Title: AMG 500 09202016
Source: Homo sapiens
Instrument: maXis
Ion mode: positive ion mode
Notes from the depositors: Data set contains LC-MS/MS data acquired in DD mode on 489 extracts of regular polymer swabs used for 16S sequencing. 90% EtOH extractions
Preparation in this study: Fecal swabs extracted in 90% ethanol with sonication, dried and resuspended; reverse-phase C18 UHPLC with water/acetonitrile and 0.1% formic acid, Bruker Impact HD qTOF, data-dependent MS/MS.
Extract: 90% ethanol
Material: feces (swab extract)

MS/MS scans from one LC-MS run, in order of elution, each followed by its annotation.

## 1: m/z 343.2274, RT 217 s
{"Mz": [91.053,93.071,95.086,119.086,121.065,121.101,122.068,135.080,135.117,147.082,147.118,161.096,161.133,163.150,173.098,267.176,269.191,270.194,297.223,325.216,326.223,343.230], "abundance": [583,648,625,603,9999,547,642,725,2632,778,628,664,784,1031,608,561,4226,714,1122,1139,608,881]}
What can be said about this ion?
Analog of Boldenone (CC12C=CC(=O)C=C1CCC1C2CCC2(C)C(O)CCC12); mass difference +56.0262, +C3H4O. Ion C22H31O3+, neutral C22H30O3. The formula is firmer than the structure.
Peaks: 93.071: C7H9+; 95.086: C7H11+; 119.086: C9H11+; 121.065: C8H9O+; 121.101: C9H13+; 135.080: C9H11O+; 135.117: C10H15+; 147.118: C11H15+; 161.096: C11H13O+; 161.133: C12H17+; 173.098: C12H13O+; 269.191: C19H25O+ (C3H6O2 lost); 325.216: C22H29O2+ (H2O lost); 343.230: precursor

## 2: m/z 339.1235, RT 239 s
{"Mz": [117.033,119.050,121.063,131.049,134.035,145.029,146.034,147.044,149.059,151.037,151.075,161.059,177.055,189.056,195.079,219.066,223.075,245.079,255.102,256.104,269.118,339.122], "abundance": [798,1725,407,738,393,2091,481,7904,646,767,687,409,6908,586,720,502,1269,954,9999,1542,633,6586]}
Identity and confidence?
C20H18O5, seen as [M+H]+. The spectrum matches Demethoxycurcumin, COc1cc(C=CC(=O)CC(=O)C=Cc2ccc(O)cc2)ccc1O (MSI level 2).
Peaks: 119.050: C8H7O+ from *C=Cc1ccc(O)cc1; 131.049: C9H7O+; 145.029: C9H5O2+; 147.044: C9H7O2+ coumaroyl acylium; 149.059: C9H9O2+; 151.075: C9H11O2+; 161.059: C10H9O2+ from *CC(=O)C=Cc1ccc(O)cc1; 177.055: C10H9O3+ feruloyl acylium; 189.056: C11H9O3+; 195.079: C14H11O+; 219.066: C12H11O4+ from *C(=O)CC(=O)C=Cc1ccc(O)c(OC)c1; 223.075: C15H11O2+; 255.102: C16H15O3+ (C4H4O2 lost); 269.118: C17H17O3+ (C3H2O2 lost); 339.122: precursor

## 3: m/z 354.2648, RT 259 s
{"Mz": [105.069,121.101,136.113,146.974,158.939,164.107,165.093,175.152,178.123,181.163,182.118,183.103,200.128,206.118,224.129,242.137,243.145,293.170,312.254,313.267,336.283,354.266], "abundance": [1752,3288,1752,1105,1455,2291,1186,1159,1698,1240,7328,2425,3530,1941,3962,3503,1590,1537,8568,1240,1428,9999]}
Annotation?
Composition C20H36NO4+; not identified further.
Peaks: 105.069: C8H9+; 121.101: C9H13+; 136.113: C9H14N+; 164.107: C10H14NO+; 178.123: C11H16NO+; 182.118: C10H16NO2+; 183.103: C10H15O3+; 200.128: C10H18NO3+; 224.129: C12H18NO3+; 312.254: C18H34NO3+ (C2H2O lost); 354.266: precursor
